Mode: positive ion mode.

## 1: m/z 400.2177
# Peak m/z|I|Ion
57.0345|140|C3H5O+
61.0293|143|C2H5O2+
69.0342|243|C4H5O+
73.0292|177|C3H5O2+
85.0291|999|C4H5O2+
97.0290|319|C5H5O2+
127.0390|248|C6H7O3+
133.0497|168|C5H9O4+
145.0495|547|C6H9O4+
163.0603|280|C6H11O5+
What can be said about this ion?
C16H34NO10+; most likely C16H30O10 as [M+NH4]+. No structure assigned. Class: Fatty Acyls. Energy setting: 27.5.
Chance of each structure for C16H30O10 [M+NH4]+: CC(C)CCOC1OC(COC2OCC(O)C(O)C2O)C(O)C(O)C1O (10%); CCCCCOC1OC(COC2OCC(O)C(O)C2O)C(O)C(O)C1O (in silico) (8%); something else (82%)

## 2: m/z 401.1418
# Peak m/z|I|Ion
177.0888|60|C9H14NaO2+
185.0422|62|C6H10NaO5+
221.0786|56|C10H14NaO4+
222.1489|43|
239.0890|999|C10H16NaO5+
339.1422|85|C15H24NaO7+ loss of CH2O3
401.1406|684|C16H26NaO10+ precursor
Annotation?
C16H26NaO10+; most likely C16H26O10 as [M+Na]+. No structure assigned. Energy setting: 27.5.

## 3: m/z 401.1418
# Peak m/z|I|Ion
177.0888|60|C9H14NaO2+
185.0422|62|C6H10NaO5+
221.0786|56|C10H14NaO4+
222.1489|43|
239.0890|999|C10H16NaO5+
339.1422|85|C15H24NaO7+ loss of CH2O3
401.1406|684|C16H26NaO10+ precursor
Best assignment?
C16H26NaO10+; most likely C16H26O10 as [M+Na]+. No structure assigned. Energy setting: 27.5.

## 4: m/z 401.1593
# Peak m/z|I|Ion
267.1015|345|C17H15O3+
295.0957|467|
297.1121|232|C18H17O4+
299.0914|251|C17H15O5+
325.1071|524|C19H17O5+ loss of C3H8O2
327.1227|209|C19H19O5+ loss of C3H6O2
357.1330|842|C20H21O6+ loss of C2H4O
359.1124|350|C19H19O7+ loss of C3H6
371.1485|251|C21H23O6+ loss of CH2O
401.1591|999|C22H25O7+ precursor
Annotation?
Ion formula C22H25O7+; adduct and structure open. Class: Tannins. Energy setting: 27.5.

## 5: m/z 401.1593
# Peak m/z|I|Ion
203.1065|124|C13H15O2+
254.0573|346|C15H10O4+•
257.0445|202|C14H9O5+
281.0807|184|C17H13O4+
282.0528|142|C16H10O5+•
300.0627|273|C16H12O6+•
311.0912|138|C18H15O5+ loss of C4H10O2
315.0861|999|C17H15O6+ loss of C5H10O
343.1177|175|C19H19O6+ loss of C3H6O
383.1492|212|C22H23O6+ loss of H2O
Identity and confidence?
Ion formula C22H25O7+; adduct and structure open. Energy setting: 27.5.

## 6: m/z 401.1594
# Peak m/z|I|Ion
255.0650|162|C15H11O4+
298.0836|476|C17H14O5+•
313.1059|217|
321.1115|281|
341.1020|999|C19H17O6+ loss of C3H8O
342.1071|149|
351.1228|214|C21H19O5+ loss of CH6O2
353.1385|250|C21H21O5+ loss of CH4O2
383.1488|333|C22H23O6+ loss of H2O
401.1594|194|C22H25O7+ precursor
Annotation?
Ion formula C22H25O7+; adduct and structure open. Energy setting: 27.5.

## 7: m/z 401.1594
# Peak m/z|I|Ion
203.1067|96|C13H15O2+
254.0572|326|C15H10O4+•
257.0442|179|C14H9O5+
281.0807|169|C17H13O4+
282.0526|131|C16H10O5+•
300.0627|268|C16H12O6+•
311.0920|119|C18H15O5+ loss of C4H10O2
315.0861|999|C17H15O6+ loss of C5H10O
343.1178|162|C19H19O6+ loss of C3H6O
383.1494|193|C22H23O6+ loss of H2O
What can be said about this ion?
C22H25O7+; most likely C22H24O7 as [M+H]+. No structure assigned. Energy setting: 27.5.

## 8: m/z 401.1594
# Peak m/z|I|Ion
203.1066|127|C13H15O2+
254.0574|407|C15H10O4+•
257.0443|205|C14H9O5+
281.0807|174|C17H13O4+
282.0526|156|C16H10O5+•
300.0627|325|C16H12O6+•
311.0920|127|C18H15O5+ loss of C4H10O2
315.0861|999|C17H15O6+ loss of C5H10O
343.1176|194|C19H19O6+ loss of C3H6O
383.1493|186|C22H23O6+ loss of H2O
What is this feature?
C22H25O7+; most likely C22H24O7 as [M+H]+. No structure assigned. Energy setting: 27.5.

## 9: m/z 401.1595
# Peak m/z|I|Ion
203.1069|98|C13H15O2+
254.0574|348|C15H10O4+•
257.0447|202|C14H9O5+
281.0800|153|
282.0523|124|C16H10O5+•
300.0628|299|C16H12O6+•
311.0910|101|C18H15O5+ loss of C4H10O2
315.0862|999|C17H15O6+ loss of C5H10O
343.1181|125|C19H19O6+ loss of C3H6O
383.1491|156|C22H23O6+ loss of H2O
Which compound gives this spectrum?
C22H25O7+; most likely C22H24O7 as [M+H]+. No structure assigned. Energy setting: 27.5.

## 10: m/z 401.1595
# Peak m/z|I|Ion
165.0548|999|C9H9O3+
195.0653|449|C10H11O4+
298.0836|273|C17H14O5+•
325.1070|197|C19H17O5+ loss of C3H8O2
327.1231|264|C19H19O5+ loss of C3H6O2
341.1021|542|C19H17O6+ loss of C3H8O
342.1084|156|
357.1331|353|C20H21O6+ loss of C2H4O
383.1489|198|C22H23O6+ loss of H2O
401.1599|254|C22H25O7+ precursor
Which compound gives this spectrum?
Ion formula C22H25O7+; adduct and structure open. Energy setting: 27.5.

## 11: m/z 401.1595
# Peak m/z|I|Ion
311.0912|45|C18H15O5+ loss of C4H10O2
325.1065|142|
340.1299|77|
343.1176|39|C19H19O6+ loss of C3H6O
353.1020|64|C20H17O6+ loss of C2H8O
368.1245|43|
371.1122|340|C20H19O7+ loss of C2H6
385.1281|73|C21H21O7+ loss of CH4
386.1351|88|
401.1591|999|C22H25O7+ precursor
What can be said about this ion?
C22H25O7+; most likely C22H24O7 as [M+H]+. No structure assigned. Energy setting: 27.5.

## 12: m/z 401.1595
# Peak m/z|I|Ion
254.0572|369|C15H10O4+•
257.0444|204|C14H9O5+
281.0806|153|C17H13O4+
282.0524|143|C16H10O5+•
300.0625|291|C16H12O6+•
311.0913|116|C18H15O5+ loss of C4H10O2
315.0861|999|C17H15O6+ loss of C5H10O
317.1021|156|C17H17O6+ loss of C5H8O
343.1174|122|C19H19O6+ loss of C3H6O
383.1487|185|C22H23O6+ loss of H2O
Annotation?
C22H25O7+; most likely C22H24O7 as [M+H]+. No structure assigned. Energy setting: 27.5.

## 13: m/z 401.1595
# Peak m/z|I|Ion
311.0913|47|C18H15O5+ loss of C4H10O2
325.1065|119|
340.1299|79|
343.1170|48|
353.1018|71|C20H17O6+ loss of C2H8O
369.1330|53|C21H21O6+ loss of CH4O
371.1124|322|C20H19O7+ loss of C2H6
385.1280|79|C21H21O7+ loss of CH4
386.1358|100|C21H22O7+•
401.1595|999|C22H25O7+ precursor
What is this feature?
C22H25O7+; most likely C22H24O7 as [M+H]+. No structure assigned. Energy setting: 27.5.

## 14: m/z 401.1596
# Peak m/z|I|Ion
139.0390|754|C7H7O3+
153.0547|999|C8H9O3+
219.1016|612|C13H15O3+
281.0815|398|C17H13O4+
317.1023|524|C17H17O6+ loss of C5H8O
329.1017|378|C18H17O6+ loss of C4H8O
333.0969|969|C17H17O7+ loss of C5H8
344.1248|419|
345.1336|576|C19H21O6+ loss of C3H4O
401.1595|933|C22H25O7+ precursor
Identity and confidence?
C22H25O7+; most likely C22H24O7 as [M+H]+. No structure assigned. Energy setting: 27.5.

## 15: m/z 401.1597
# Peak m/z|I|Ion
103.0547|601|C8H7+
131.0493|999|C9H7O+
147.0441|63|C9H7O2+
161.0598|55|C10H9O2+
163.0754|172|C10H11O2+
323.1270|75|
332.1248|58|
337.1432|138|C21H21O4+ loss of CH2O2 + H2O
369.1697|113|
370.1773|111|
What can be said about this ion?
Ion formula C22H25O7+; adduct and structure open. Energy setting: 27.5.

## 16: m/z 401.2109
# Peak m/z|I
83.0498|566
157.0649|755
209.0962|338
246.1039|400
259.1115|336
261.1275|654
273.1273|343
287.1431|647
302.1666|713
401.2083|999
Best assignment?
Unknown. Energy setting: 27.5.

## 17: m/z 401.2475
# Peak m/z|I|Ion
83.0498|56|C5H7O+
155.0855|95|C12H11+
209.1326|61|C16H17+
231.1166|79|C18H15+
245.1325|71|C19H17+
246.1404|54|C19H18+•
247.1480|86|C19H19+
261.1638|55|C20H21+
287.1792|88|C22H23+
401.2474|999|C28H33O2+ precursor
Which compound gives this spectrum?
Best ion formula, uncertain: C28H33O2+. Energy setting: 27.5.

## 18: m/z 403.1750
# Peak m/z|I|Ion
293.1168|402|C19H17O3+
295.0965|262|
307.0962|251|C19H15O4+ loss of C3H12O3
315.0871|307|C17H15O6+ loss of C5H12O
321.1118|258|C20H17O4+ loss of C2H10O3
339.1219|193|
353.1383|714|C21H21O5+ loss of CH6O2
354.1446|205|
385.1646|999|C22H25O6+ loss of H2O
403.1755|381|C22H27O7+ precursor
What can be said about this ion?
C22H27O7+; most likely C22H26O7 as [M+H]+. No structure assigned. Class: Tannins. Energy setting: 27.5.

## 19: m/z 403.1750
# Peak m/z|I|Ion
285.0759|336|C16H13O5+
295.0967|182|
300.0994|408|C17H16O5+•
315.1218|297|
321.1121|383|C20H17O4+ loss of C2H10O3
327.1224|171|C19H19O5+ loss of C3H8O2
343.1177|999|C19H19O6+ loss of C3H8O
353.1385|412|C21H21O5+ loss of CH6O2
385.1647|335|C22H25O6+ loss of H2O
403.1753|225|C22H27O7+ precursor
Identity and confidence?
C22H27O7+; most likely C22H26O7 as [M+H]+. No structure assigned. Energy setting: 27.5.
Chance of each structure for C22H26O7 [M+H]+: COc1c(O)cc2c(c1OC)-c1c(cc3c(c1OC)OCO3)CC(C)C(C)(O)C2 (7%); binankadsurin A, COc1cc2c(c(O)c1OC)-c1c(cc3c(c1OC)OCO3)C(O)C(C)C(C)C2 (4%); something else (89%)

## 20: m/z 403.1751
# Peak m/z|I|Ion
241.0494|199|C14H9O4+
256.0735|244|C15H12O4+•
259.0609|204|C14H11O5+
281.0808|235|
287.0550|195|C15H11O6+
302.0784|380|C16H14O6+•
313.1075|275|C18H17O5+ loss of C4H10O2
317.1020|999|C17H17O6+ loss of C5H10O
345.1330|294|C19H21O6+ loss of C3H6O
385.1651|415|C22H25O6+ loss of H2O
What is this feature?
C22H27O7+; most likely C22H26O7 as [M+H]+. No structure assigned. Class: Tannins. Energy setting: 27.5.

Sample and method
Source given for the study: Schisandra chinensis
Instrument: Q Exactive
Data set: Reference metabolome of Schisandra chinensis, several tissues, redundant spectra removed
